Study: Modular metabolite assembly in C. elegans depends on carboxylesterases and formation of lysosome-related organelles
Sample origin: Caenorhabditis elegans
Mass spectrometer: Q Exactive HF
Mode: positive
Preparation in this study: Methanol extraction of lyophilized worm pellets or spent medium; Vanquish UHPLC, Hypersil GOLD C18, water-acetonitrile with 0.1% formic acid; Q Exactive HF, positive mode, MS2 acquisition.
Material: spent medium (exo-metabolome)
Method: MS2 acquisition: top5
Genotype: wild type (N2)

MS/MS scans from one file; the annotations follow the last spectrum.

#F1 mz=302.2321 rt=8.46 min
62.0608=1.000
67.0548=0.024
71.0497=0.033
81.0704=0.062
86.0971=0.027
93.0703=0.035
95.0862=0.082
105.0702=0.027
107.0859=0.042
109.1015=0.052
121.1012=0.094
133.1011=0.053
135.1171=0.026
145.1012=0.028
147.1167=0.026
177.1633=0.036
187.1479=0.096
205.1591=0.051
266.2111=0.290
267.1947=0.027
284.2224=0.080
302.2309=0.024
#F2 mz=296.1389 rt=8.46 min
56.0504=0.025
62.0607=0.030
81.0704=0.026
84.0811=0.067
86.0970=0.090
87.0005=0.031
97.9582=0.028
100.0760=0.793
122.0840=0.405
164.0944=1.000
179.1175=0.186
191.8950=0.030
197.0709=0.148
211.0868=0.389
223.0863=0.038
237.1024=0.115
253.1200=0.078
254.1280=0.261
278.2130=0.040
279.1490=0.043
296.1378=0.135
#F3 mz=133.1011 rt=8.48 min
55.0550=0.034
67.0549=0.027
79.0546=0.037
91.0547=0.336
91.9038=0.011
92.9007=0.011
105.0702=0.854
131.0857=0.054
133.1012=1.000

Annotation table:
F1 (302.2321): Assigned ions: 187.1479 C14H19+, 121.1012 C9H13+, 62.0608 C2H8NO+. C16H32NO4+; most likely C16H31NO4 as [M+H]+. No structure assigned.
F2 (296.1389): C17H18N3O2+ fits the precursor and fragments; [M+H]+ of C17H17N3O2. Structure not assigned.
F3 (133.1011): The ion is C10H13+.
